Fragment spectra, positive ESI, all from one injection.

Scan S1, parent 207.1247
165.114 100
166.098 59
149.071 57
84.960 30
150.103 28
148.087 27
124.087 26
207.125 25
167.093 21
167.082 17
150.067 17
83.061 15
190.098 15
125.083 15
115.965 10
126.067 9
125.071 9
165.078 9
Tentative composition C10H15N4O+. Retention 345 s.
Peak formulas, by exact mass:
83.061: C4H7N2+ loss of C6H8N2O
124.087: C6H10N3+ loss of C4H5NO
125.071: C6H9N2O+ loss of C4H6N2
125.083: C5H9N4+ loss of C5H6O
126.067: C5H8N3O+ loss of C5H7N
148.087: C8H10N3+ loss of C2H5NO
149.071: C8H9N2O+ loss of C2H6N2
150.067: C7H8N3O+ loss of C3H7N
150.103: C8H12N3+ loss of C2H3NO
165.078: C7H9N4O+ loss of C3H6
165.114: C8H13N4+ loss of C2H2O
166.098: C8H12N3O+ loss of C2H3N
167.093: C7H11N4O+ loss of C3H4
190.098: C10H12N3O+ loss of NH3
207.125: C10H15N4O+ precursor

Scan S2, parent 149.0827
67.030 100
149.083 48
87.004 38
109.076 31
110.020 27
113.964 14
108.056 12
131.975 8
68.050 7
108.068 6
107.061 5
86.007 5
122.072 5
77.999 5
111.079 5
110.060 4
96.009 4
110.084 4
The ion is C7H9N4+. Retention 353 s.
Structure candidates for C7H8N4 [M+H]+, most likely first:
(2,6-dimethylpyrimidin-4-yl)cyanamide, Cc1cc(NC#N)nc(C)n1, p=0.07
5,7-dimethyl-[1,2,4]triazolo[1,5-a]pyrimidine, Cc1cc(C)n2ncnc2n1, p=0.03
none of these, p=0.90
Peak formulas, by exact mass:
67.030: C3H3N2+ loss of C4H6N2
68.050: C4H6N+ loss of C3H3N3
107.061: C6H7N2+ loss of CH2N2
108.056: C5H6N3+ loss of C2H3N
109.076: C6H9N2+ loss of CN2
122.072: C6H8N3+ loss of HCN
149.083: C7H9N4+ precursor

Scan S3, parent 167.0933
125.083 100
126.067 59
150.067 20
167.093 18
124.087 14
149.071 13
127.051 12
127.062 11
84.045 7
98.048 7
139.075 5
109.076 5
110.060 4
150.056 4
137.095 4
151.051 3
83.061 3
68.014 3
The ion is C7H11N4O+. Retention 356 s.
Peak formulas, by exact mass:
84.045: C4H6NO+ loss of C3H5N3
109.076: C6H9N2+ loss of CH2N2O
124.087: C6H10N3+ loss of HNCO
125.083: C5H9N4+ loss of C2H2O
126.067: C5H8N3O+ loss of C2H3N
127.062: C4H7N4O+ loss of C3H4
150.067: C7H8N3O+ loss of NH3
167.093: C7H11N4O+ precursor

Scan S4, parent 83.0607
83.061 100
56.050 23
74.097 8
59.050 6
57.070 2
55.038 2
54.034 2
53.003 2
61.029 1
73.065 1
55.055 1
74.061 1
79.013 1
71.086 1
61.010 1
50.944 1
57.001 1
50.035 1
Ion C4H7N2+, likely [M+H]+ of C4H6N2; structure open. Retention 360 s.
Structure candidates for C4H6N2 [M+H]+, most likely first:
1-Methylimidazole, Cn1ccnc1, p=0.36
4-methylimidazole, Cc1cnc[nH]1, p=0.07
none of these, p=0.57
Peak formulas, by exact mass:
54.034: C3H4N+ loss of CH3N
56.050: C3H6N+ loss of HCN
83.061: C4H7N2+ precursor

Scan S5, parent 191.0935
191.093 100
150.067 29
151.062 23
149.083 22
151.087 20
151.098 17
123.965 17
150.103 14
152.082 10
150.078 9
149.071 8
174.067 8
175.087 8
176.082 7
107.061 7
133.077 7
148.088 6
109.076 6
Tentative composition C9H11N4O+. Retention 348 s.
Peak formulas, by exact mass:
107.061: C6H7N2+ loss of C3H4N2O
109.076: C6H9N2+ loss of C3H2N2O
133.077: C8H9N2+ loss of CH2N2O
148.088: C8H10N3+ loss of HNCO
149.071: C8H9N2O+ loss of CH2N2
149.083: C7H9N4+ loss of C2H2O
150.067: C7H8N3O+ loss of C2H3N
151.062: C6H7N4O+ loss of C3H4
151.087: C8H11N2O+ loss of CN2
152.082: C7H10N3O+ loss of C2HN
174.067: C9H8N3O+ loss of NH3
191.093: C9H11N4O+ precursor

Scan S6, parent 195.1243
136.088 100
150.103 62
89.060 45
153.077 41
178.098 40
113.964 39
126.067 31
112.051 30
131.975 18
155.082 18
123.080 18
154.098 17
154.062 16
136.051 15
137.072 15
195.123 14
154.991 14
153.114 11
The ion is C9H15N4O+. This ion alone may not settle the call. Retention 364 s.
Peak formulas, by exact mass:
112.051: C4H6N3O+ loss of C5H9N
123.080: C6H9N3+•
126.067: C5H8N3O+ loss of C4H7N
136.051: C6H6N3O+ loss of C3H9N
136.088: C7H10N3+ loss of C2H5NO
137.072: C7H9N2O+ loss of C2H6N2
150.103: C8H12N3+ loss of CH3NO
153.077: C6H9N4O+ loss of C3H6
153.114: C7H13N4+ loss of C2H2O
154.098: C7H12N3O+ loss of C2H3N
178.098: C9H12N3O+ loss of NH3
195.123: C9H15N4O+ precursor

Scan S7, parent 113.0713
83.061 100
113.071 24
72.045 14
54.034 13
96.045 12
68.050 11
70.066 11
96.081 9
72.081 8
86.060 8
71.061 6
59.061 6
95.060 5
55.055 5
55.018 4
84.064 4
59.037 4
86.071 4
The ion is C5H9N2O+. Retention 348 s.
Peak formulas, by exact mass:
54.034: C3H4N+ loss of C2H5NO
55.055: C4H7+ loss of CH2N2O
59.061: C2H7N2+ loss of C3H2O
68.050: C4H6N+ loss of CH3NO
70.066: C4H8N+ loss of HNCO
71.061: C3H7N2+ loss of C2H2O
72.045: C3H6NO+ loss of C2H3N
83.061: C4H7N2+ loss of CH2O
86.060: C4H8NO+ loss of HCN
95.060: C5H7N2+ loss of H2O
96.045: C5H6NO+ loss of NH3
113.071: C5H9N2O+ precursor

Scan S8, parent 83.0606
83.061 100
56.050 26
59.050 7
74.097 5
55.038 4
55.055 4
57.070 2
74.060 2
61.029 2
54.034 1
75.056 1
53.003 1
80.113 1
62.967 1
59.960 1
Ion C4H7N2+, likely [M+H]+ of C4H6N2; structure open. Retention 349 s.
Structure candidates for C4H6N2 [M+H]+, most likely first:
1-Methylimidazole, Cn1ccnc1, p=0.18
4-methylimidazole, Cc1cnc[nH]1, p=0.07
none of these, p=0.75
Peak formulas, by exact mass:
54.034: C3H4N+ loss of CH3N
56.050: C3H6N+ loss of HCN
83.061: C4H7N2+ precursor

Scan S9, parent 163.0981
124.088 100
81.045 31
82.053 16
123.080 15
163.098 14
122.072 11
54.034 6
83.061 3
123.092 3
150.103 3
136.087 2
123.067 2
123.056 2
The ion is C8H11N4+. Retention 366 s.
Peak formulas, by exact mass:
54.034: C3H4N+ loss of C5H7N3
81.045: C4H5N2+ loss of C4H6N2
122.072: C6H8N3+ loss of C2H3N
123.080: C6H9N3+•
124.088: C6H10N3+ loss of C2HN
163.098: C8H11N4+ precursor

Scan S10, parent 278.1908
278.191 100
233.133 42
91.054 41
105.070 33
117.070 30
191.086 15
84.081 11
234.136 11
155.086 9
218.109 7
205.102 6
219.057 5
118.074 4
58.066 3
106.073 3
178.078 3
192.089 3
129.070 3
The ion is C20H24N+. Retention 346 s.
Peak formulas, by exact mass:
58.066: C3H8N+
84.081: C5H10N+ loss of C15H14
91.054: C7H7+ loss of C13H17N
105.070: C8H9+ loss of C12H15N
117.070: C9H9+ loss of C11H15N
129.070: C10H9+ loss of C10H15N
155.086: C12H11+ loss of C8H13N
191.086: C15H11+ loss of C5H13N
205.102: C16H13+ loss of C4H11N
218.109: C17H14+•
233.133: C18H17+ loss of C2H7N
278.191: C20H24N+ precursor

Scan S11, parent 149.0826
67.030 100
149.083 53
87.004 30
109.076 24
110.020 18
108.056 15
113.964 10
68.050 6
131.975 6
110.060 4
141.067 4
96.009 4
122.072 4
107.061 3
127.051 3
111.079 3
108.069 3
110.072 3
The ion is C7H9N4+. Retention 363 s.
Structure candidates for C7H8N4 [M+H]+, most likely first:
(2,6-dimethylpyrimidin-4-yl)cyanamide, Cc1cc(NC#N)nc(C)n1, p=0.07
5,7-dimethyl-[1,2,4]triazolo[1,5-a]pyrimidine, Cc1cc(C)n2ncnc2n1, p=0.03
none of these, p=0.90
Peak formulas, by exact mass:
67.030: C3H3N2+ loss of C4H6N2
68.050: C4H6N+ loss of C3H3N3
108.056: C5H6N3+ loss of C2H3N
109.076: C6H9N2+ loss of CN2
149.083: C7H9N4+ precursor

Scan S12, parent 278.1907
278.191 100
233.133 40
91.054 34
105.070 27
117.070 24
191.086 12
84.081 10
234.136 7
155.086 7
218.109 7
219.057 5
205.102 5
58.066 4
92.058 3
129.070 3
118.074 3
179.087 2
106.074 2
The ion is C20H24N+. Class: Dibenzocycloheptenes. Retention 356 s.
Peak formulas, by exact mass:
58.066: C3H8N+
84.081: C5H10N+ loss of C15H14
91.054: C7H7+ loss of C13H17N
105.070: C8H9+ loss of C12H15N
117.070: C9H9+ loss of C11H15N
129.070: C10H9+ loss of C10H15N
155.086: C12H11+ loss of C8H13N
179.087: C14H11+ loss of C6H13N
191.086: C15H11+ loss of C5H13N
205.102: C16H13+ loss of C4H11N
218.109: C17H14+•
233.133: C18H17+ loss of C2H7N
278.191: C20H24N+ precursor

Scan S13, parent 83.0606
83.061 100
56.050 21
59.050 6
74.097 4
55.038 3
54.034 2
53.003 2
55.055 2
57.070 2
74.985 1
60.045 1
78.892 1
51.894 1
Ion C4H7N2+, likely [M+H]+ of C4H6N2; structure open. Retention 370 s.
Structure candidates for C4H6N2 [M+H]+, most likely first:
1-Methylimidazole, Cn1ccnc1, p=0.36
4-methylimidazole, Cc1cnc[nH]1, p=0.07
none of these, p=0.57
Peak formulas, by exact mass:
54.034: C3H4N+ loss of CH3N
56.050: C3H6N+ loss of HCN
83.061: C4H7N2+ precursor

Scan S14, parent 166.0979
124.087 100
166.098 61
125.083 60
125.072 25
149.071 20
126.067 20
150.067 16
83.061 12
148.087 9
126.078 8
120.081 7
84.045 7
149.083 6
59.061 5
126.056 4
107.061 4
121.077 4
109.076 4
The ion is C8H12N3O+. Retention 335 s.
Peak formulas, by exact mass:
59.061: C2H7N2+ loss of C6H5NO
83.061: C4H7N2+ loss of C4H5NO
84.045: C4H6NO+ loss of C4H6N2
107.061: C6H7N2+ loss of C2H5NO
121.077: C7H9N2+ loss of CH3NO
124.087: C6H10N3+ loss of C2H2O
125.072: C6H9N2O+ loss of C2H3N
126.067: C5H8N3O+ loss of C3H4
148.087: C8H10N3+ loss of H2O
149.071: C8H9N2O+ loss of NH3
150.067: C7H8N3O+ loss of CH4
166.098: C8H12N3O+ precursor

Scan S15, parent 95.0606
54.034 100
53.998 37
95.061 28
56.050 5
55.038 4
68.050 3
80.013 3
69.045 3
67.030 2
The ion is C5H7N2+. Retention 373 s.
Peak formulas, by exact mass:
54.034: C3H4N+ loss of C2H3N
56.050: C3H6N+ loss of C2HN
95.061: C5H7N2+ precursor

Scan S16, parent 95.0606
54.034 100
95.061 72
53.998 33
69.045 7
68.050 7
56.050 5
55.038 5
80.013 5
The ion is C5H7N2+. Retention 341 s.
Peak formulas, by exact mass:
54.034: C3H4N+ loss of C2H3N
56.050: C3H6N+ loss of C2HN
68.050: C4H6N+ loss of HCN
69.045: C3H5N2+ loss of C2H2
95.061: C5H7N2+ precursor

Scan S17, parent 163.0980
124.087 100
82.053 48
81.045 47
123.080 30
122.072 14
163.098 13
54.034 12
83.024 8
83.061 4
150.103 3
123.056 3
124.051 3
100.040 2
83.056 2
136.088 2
The ion is C8H11N4+. Retention 355 s.
Peak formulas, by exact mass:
54.034: C3H4N+ loss of C5H7N3
81.045: C4H5N2+ loss of C4H6N2
122.072: C6H8N3+ loss of C2H3N
123.080: C6H9N3+•
124.087: C6H10N3+ loss of C2HN
163.098: C8H11N4+ precursor

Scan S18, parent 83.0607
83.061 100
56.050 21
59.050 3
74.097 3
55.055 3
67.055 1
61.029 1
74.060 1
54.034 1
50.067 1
Ion C4H7N2+, likely [M+H]+ of C4H6N2; structure open. Retention 338 s.
Structure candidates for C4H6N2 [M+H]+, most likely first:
Fomepizole, Cc1cn[nH]c1, p=0.29
4-methylimidazole, Cc1cnc[nH]1, p=0.06
none of these, p=0.65
Peak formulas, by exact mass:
56.050: C3H6N+ loss of HCN
83.061: C4H7N2+ precursor

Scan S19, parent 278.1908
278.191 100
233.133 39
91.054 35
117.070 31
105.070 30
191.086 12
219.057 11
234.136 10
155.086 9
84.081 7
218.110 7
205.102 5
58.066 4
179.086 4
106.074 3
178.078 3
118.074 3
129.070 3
The ion is C20H24N+. Retention 367 s.
Peak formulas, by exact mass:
58.066: C3H8N+
84.081: C5H10N+ loss of C15H14
91.054: C7H7+ loss of C13H17N
105.070: C8H9+ loss of C12H15N
117.070: C9H9+ loss of C11H15N
129.070: C10H9+ loss of C10H15N
155.086: C12H11+ loss of C8H13N
179.086: C14H11+ loss of C6H13N
191.086: C15H11+ loss of C5H13N
205.102: C16H13+ loss of C4H11N
218.110: C17H14+•
233.133: C18H17+ loss of C2H7N
278.191: C20H24N+ precursor

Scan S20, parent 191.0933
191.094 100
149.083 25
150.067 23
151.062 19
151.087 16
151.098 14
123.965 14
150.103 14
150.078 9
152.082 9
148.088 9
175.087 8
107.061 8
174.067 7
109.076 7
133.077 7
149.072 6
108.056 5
Tentative composition C9H11N4O+. Retention 358 s.
Peak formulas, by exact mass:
107.061: C6H7N2+ loss of C3H4N2O
108.056: C5H6N3+ loss of C4H5NO
109.076: C6H9N2+ loss of C3H2N2O
133.077: C8H9N2+ loss of CH2N2O
148.088: C8H10N3+ loss of HNCO
149.072: C8H9N2O+ loss of CH2N2
149.083: C7H9N4+ loss of C2H2O
150.067: C7H8N3O+ loss of C2H3N
151.062: C6H7N4O+ loss of C3H4
151.087: C8H11N2O+ loss of CN2
152.082: C7H10N3O+ loss of C2HN
174.067: C9H8N3O+ loss of NH3
191.094: C9H11N4O+ precursor

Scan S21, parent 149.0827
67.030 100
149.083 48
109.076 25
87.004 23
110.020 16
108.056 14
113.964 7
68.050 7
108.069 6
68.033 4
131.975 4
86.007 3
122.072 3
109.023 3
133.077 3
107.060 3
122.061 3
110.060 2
The ion is C7H9N4+. Retention 374 s.
Structure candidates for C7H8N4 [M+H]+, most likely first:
(2,6-dimethylpyrimidin-4-yl)cyanamide, Cc1cc(NC#N)nc(C)n1, p=0.07
5,7-dimethyl-[1,2,4]triazolo[1,5-a]pyrimidine, Cc1cc(C)n2ncnc2n1, p=0.03
none of these, p=0.90
Peak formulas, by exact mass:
67.030: C3H3N2+ loss of C4H6N2
68.050: C4H6N+ loss of C3H3N3
108.056: C5H6N3+ loss of C2H3N
109.076: C6H9N2+ loss of CN2
149.083: C7H9N4+ precursor

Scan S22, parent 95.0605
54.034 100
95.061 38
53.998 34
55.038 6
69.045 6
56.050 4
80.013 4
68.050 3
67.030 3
The ion is C5H7N2+. Retention 352 s.
Peak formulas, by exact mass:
54.034: C3H4N+ loss of C2H3N
56.050: C3H6N+ loss of C2HN
69.045: C3H5N2+ loss of C2H2
95.061: C5H7N2+ precursor

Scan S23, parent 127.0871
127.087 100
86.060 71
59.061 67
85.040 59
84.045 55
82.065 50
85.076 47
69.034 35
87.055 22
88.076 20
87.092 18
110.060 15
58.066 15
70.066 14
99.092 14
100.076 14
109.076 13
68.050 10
The ion is C6H11N2O+. Retention 330 s.
Peak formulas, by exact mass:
58.066: C3H8N+ loss of C3H3NO
59.061: C2H7N2+ loss of C4H4O
68.050: C4H6N+ loss of C2H5NO
69.034: C4H5O+ loss of C2H6N2
70.066: C4H8N+ loss of C2H3NO
82.065: C5H8N+ loss of CH3NO
84.045: C4H6NO+ loss of C2H5N
85.040: C3H5N2O+ loss of C3H6
85.076: C4H9N2+ loss of C2H2O
86.060: C4H8NO+ loss of C2H3N
87.055: C3H7N2O+ loss of C3H4
88.076: C4H10NO+ loss of C2HN
99.092: C5H11N2+ loss of CO
100.076: C5H10NO+ loss of HCN
109.076: C6H9N2+ loss of H2O
110.060: C6H8NO+ loss of NH3
127.087: C6H11N2O+ precursor

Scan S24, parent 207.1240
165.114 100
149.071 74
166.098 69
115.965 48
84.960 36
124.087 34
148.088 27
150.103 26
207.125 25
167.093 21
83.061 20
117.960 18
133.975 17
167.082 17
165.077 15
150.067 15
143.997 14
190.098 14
The ion is C10H15N4O+. This ion alone may not settle the call. Retention 369 s.
Peak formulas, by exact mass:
83.061: C4H7N2+ loss of C6H8N2O
124.087: C6H10N3+ loss of C4H5NO
148.088: C8H10N3+ loss of C2H5NO
149.071: C8H9N2O+ loss of C2H6N2
150.067: C7H8N3O+ loss of C3H7N
150.103: C8H12N3+ loss of C2H3NO
165.077: C7H9N4O+ loss of C3H6
165.114: C8H13N4+ loss of C2H2O
166.098: C8H12N3O+ loss of C2H3N
167.093: C7H11N4O+ loss of C3H4
190.098: C10H12N3O+ loss of NH3
207.125: C10H15N4O+ precursor

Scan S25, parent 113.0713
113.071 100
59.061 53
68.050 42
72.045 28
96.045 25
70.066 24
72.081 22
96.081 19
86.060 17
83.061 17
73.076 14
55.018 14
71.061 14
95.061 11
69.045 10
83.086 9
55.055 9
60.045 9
The ion is C5H9N2O+. Retention 338 s.
Peak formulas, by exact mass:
55.018: C3H3O+ loss of C2H6N2
55.055: C4H7+ loss of CH2N2O
59.061: C2H7N2+ loss of C3H2O
60.045: C2H6NO+ loss of C3H3N
68.050: C4H6N+ loss of CH3NO
69.045: C3H5N2+ loss of C2H4O
70.066: C4H8N+ loss of HNCO
71.061: C3H7N2+ loss of C2H2O
72.045: C3H6NO+ loss of C2H3N
83.061: C4H7N2+ loss of CH2O
86.060: C4H8NO+ loss of HCN
95.061: C5H7N2+ loss of H2O
96.045: C5H6NO+ loss of NH3
113.071: C5H9N2O+ precursor

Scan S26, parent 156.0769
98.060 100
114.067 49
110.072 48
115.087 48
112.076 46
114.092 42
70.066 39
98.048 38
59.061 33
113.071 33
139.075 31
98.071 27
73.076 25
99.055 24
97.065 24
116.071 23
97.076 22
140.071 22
The ion is C6H10N3O2+. Retention 352 s.
Peak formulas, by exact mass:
59.061: C2H7N2+ loss of C4H3NO2
70.066: C4H8N+ loss of C2H2N2O2
73.076: C3H9N2+ loss of C3HNO2
97.076: C5H9N2+ loss of CHNO2
98.060: C5H8NO+ loss of CH2N2O
98.071: C4H8N3+ loss of C2H2O2
99.055: C4H7N2O+ loss of C2H3NO
110.072: C5H8N3+ loss of CH2O2
113.071: C5H9N2O+ loss of HNCO
114.067: C4H8N3O+ loss of C2H2O
116.071: C5H10NO2+ loss of CN2
139.075: C6H9N3O+•

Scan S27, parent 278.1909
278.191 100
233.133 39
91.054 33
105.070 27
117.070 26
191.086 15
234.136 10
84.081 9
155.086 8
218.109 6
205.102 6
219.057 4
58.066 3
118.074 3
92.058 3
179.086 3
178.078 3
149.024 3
The ion is C20H24N+. Retention 335 s.
Peak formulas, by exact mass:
58.066: C3H8N+
84.081: C5H10N+ loss of C15H14
91.054: C7H7+ loss of C13H17N
105.070: C8H9+ loss of C12H15N
117.070: C9H9+ loss of C11H15N
155.086: C12H11+ loss of C8H13N
179.086: C14H11+ loss of C6H13N
191.086: C15H11+ loss of C5H13N
205.102: C16H13+ loss of C4H11N
218.109: C17H14+•
233.133: C18H17+ loss of C2H7N
278.191: C20H24N+ precursor

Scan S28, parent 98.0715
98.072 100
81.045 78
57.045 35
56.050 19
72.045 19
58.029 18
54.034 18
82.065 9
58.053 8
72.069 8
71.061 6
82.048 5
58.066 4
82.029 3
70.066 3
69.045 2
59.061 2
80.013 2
The ion is C4H8N3+. Retention 355 s.
Peak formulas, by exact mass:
54.034: C3H4N+ loss of CH4N2
56.050: C3H6N+ loss of CH2N2
57.045: C2H5N2+ loss of C2H3N
58.066: C3H8N+ loss of CN2
71.061: C3H7N2+ loss of HCN
81.045: C4H5N2+ loss of NH3
98.072: C4H8N3+ precursor

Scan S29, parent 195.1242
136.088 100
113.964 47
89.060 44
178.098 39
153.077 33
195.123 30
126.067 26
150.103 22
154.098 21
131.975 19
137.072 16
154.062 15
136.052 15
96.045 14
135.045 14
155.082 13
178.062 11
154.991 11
The ion is C9H15N4O+. This ion alone may not settle the call. Retention 342 s.
Peak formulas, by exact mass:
96.045: C5H6NO+ loss of C4H9N3
126.067: C5H8N3O+ loss of C4H7N
136.052: C6H6N3O+ loss of C3H9N
136.088: C7H10N3+ loss of C2H5NO
137.072: C7H9N2O+ loss of C2H6N2
150.103: C8H12N3+ loss of CH3NO
153.077: C6H9N4O+ loss of C3H6
154.098: C7H12N3O+ loss of C2H3N
178.098: C9H12N3O+ loss of NH3
195.123: C9H15N4O+ precursor

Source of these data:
Acquired on: Q Exactive
Sample: run type: blank; method: blank injection
Study: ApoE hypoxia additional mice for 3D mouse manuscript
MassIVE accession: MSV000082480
